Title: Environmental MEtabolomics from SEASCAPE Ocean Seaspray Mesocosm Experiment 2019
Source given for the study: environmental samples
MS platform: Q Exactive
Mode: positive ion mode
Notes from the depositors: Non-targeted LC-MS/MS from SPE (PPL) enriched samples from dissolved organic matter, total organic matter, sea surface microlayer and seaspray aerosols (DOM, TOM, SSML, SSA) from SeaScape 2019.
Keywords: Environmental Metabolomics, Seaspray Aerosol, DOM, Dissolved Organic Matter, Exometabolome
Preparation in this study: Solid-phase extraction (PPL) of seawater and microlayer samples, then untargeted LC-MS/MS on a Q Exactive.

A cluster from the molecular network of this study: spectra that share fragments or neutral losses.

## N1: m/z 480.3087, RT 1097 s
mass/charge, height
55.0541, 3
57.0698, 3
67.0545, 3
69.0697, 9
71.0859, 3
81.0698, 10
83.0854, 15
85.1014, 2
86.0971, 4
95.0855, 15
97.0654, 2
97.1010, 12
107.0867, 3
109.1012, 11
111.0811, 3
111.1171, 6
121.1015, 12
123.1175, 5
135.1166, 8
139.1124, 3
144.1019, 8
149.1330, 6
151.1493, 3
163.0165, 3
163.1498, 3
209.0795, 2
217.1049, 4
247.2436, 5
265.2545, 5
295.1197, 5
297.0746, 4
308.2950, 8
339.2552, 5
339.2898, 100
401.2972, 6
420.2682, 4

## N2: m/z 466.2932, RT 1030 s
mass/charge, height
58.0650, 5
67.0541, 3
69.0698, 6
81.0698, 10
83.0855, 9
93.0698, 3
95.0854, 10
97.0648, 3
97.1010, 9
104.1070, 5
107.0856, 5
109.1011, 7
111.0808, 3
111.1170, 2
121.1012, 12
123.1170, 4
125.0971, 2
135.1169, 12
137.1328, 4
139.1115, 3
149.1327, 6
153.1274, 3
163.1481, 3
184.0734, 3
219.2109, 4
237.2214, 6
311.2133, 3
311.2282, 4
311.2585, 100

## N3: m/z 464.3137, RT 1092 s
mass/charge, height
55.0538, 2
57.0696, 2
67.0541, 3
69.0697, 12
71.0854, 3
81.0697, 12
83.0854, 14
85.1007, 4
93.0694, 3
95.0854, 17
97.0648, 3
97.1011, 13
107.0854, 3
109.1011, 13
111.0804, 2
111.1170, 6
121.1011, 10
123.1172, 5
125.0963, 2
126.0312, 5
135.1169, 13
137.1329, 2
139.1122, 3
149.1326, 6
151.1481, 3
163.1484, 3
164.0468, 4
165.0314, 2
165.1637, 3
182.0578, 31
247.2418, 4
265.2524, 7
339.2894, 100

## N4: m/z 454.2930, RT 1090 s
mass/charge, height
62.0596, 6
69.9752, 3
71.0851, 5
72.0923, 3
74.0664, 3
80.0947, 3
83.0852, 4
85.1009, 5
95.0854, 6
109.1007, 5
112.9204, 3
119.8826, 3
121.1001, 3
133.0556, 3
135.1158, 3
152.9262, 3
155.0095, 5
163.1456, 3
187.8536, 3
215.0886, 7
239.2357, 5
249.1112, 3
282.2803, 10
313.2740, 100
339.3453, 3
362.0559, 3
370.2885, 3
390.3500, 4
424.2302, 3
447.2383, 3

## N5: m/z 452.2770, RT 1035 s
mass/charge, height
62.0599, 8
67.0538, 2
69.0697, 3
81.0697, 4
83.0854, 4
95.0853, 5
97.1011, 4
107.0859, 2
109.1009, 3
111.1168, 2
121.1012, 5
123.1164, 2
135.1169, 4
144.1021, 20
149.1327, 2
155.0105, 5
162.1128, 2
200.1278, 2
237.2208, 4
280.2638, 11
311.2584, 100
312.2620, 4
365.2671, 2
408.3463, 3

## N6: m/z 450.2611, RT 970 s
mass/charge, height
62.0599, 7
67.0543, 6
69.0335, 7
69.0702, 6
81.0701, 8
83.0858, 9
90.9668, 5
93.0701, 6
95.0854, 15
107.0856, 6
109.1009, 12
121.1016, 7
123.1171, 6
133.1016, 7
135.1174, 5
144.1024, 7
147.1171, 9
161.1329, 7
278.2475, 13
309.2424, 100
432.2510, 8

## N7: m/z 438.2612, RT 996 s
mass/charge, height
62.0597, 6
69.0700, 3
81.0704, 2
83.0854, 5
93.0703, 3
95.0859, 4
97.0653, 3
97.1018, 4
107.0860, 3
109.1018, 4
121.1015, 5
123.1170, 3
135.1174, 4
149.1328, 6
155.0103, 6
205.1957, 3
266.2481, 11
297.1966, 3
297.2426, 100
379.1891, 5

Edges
N1 - N3: 15.9950 (+O)
N1 - N7: 42.0475 (+C3H6)
N1 - N6: 30.0475 (+C2H6)
N1 - N5: 28.0317 (+C2H4)
N4 - N7: 16.0317 (+CH4)
N2 - N5: 14.0162 (+CH2)

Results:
N1: LPE 18:1, C23H46NO7P, [M+H]+; lysophosphatidylethanolamine by its class-specific fragments. Double-bond position and branching are not determined.
N3: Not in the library, but it fragments like LPE 18:1 offset by -15.9949 = -O. Ion C23H47NO6P+, neutral C23H46NO6P. The link is tentative.
N7: LPE 15:1, C20H40NO7P, [M+H]+; lysophosphatidylethanolamine by its class-specific fragments. Double-bond position and branching are not determined.
N6: Level 3: LPE 16:2 | C21H40NO7P | [M+H]+. Double-bond position and branching are not determined.
N5: Lipid: LPE 16:1 (C21H42NO7P, [M+H]+). Double-bond position and branching are not determined.
N4: Fragments are those of a lysophosphatidylethanolamine. Mass fits LPE 16:0, C21H44NO7P, as [M+H]+.
N2: The ion is C22H45NO7P+. Class: Glycerophospholipids.
